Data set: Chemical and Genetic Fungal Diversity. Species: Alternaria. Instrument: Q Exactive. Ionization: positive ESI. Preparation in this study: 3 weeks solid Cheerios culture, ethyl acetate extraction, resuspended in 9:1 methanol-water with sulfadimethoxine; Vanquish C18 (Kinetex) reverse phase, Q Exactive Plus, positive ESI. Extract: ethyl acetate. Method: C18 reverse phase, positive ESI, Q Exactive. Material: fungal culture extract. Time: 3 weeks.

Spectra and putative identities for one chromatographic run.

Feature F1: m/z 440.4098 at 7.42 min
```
* 57.070 -> 71 C4H9+
* 62.060 -> 140 C2H8NO+
* 67.054 -> 30 C5H7+
* 69.070 -> 180 C5H9+
* 71.086 -> 25
* 81.070 -> 89 C6H9+
* 83.086 -> 86 C6H11+
* 84.081 -> 37 C5H10N+
* 85.065 -> 62 C5H9O+
* 93.070 -> 31 C7H9+
* 95.086 -> 82 C7H11+
* 102.091 -> 127 C5H12NO+
* 107.086 -> 47 C8H11+
* 109.101 -> 43 C8H13+
* 116.107 -> 48 C6H14NO+
* 119.086 -> 29 C9H11+
* 121.101 -> 32 C9H13+
* 123.117 -> 94 C9H15+
* 135.117 -> 29 C10H15+
* 161.132 -> 25
* 165.091 -> 34 C10H13O2+
* 201.164 -> 43 C15H21+
* 227.143 -> 27
* 263.144 -> 29
* 281.154 -> 32
* 283.263 -> 403 C18H35O2+
* 284.267 -> 49
* 300.290 -> 106 C18H38NO2+
* 340.321 -> 657 C21H42NO2+
* 341.324 -> 91
* 363.269 -> 32
* 395.294 -> 37
* 405.278 -> 29
* 422.226 -> 44
* 423.287 -> 62
* 440.410 -> 999 precursor
```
Likely formula C27H53NO3 ([M+H]+, ion C27H54NO3+).
Ranked candidates for C27H53NO3 [M+H]+: CCCCCCCCCCCCCCCC(=O)OCCN1C(C)(C)CC(O)CC1(C)C (in silico): 20%; other: 80%

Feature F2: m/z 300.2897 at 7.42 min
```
* 57.070 -> 57 C4H9+
* 62.060 -> 999 C2H8NO+
* 71.086 -> 53 C5H11+
* 81.070 -> 20 C6H9+
* 85.101 -> 35 C6H13+
* 95.086 -> 35 C7H11+
* 282.279 -> 34 C18H36NO+
* 283.263 -> 109 C18H35O2+
* 300.290 -> 250 precursor
```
Palmitoylethanolamide, C18H37NO2, [M+H]+, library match (level 2). SMILES CCCCCCCCCCCCCCCC(=O)NCCO Chain isomers are possible. (Organic acids and derivatives > Carboximidic acids and derivatives)

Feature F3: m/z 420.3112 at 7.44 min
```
* 57.070 -> 258 C4H9+
* 67.054 -> 260 C5H7+
* 69.070 -> 426 C5H9+
* 81.034 -> 287 C5H5O+
* 81.070 -> 656 C6H9+
* 83.086 -> 210 C6H11+
* 86.096 -> 999 C5H12N+
* 91.054 -> 188 C7H7+
* 93.070 -> 245 C7H9+
* 95.049 -> 185 C6H7O+
* 95.086 -> 928 C7H11+
* 107.086 -> 347 C8H11+
* 109.101 -> 924 C8H13+
* 119.086 -> 179 C9H11+
* 121.101 -> 504 C9H13+
* 123.117 -> 496 C9H15+
* 132.102 -> 703 C6H14NO2+
* 133.101 -> 190 C10H13+
* 135.081 -> 175 C9H11O+
* 135.117 -> 264 C10H15+
* 145.098 -> 232
* 147.117 -> 183 C11H15+
* 149.133 -> 223 C11H17+
* 156.102 -> 330 C8H14NO2+
* 159.117 -> 222 C12H15+
* 161.133 -> 195 C12H17+
* 200.092 -> 269 C9H14NO4+
* 216.124 -> 270 C10H18NO4+
* 229.195 -> 553 C17H25+
* 283.264 -> 311 C18H35O2+
* 289.217 -> 251 C19H29O2+
* 312.253 -> 282 C18H34NO3+
* 312.755 -> 179
* 340.321 -> 244
* 402.302 -> 263
* 420.312 -> 434 precursor
```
Ion formula C25H42NO4+; adduct and structure open.
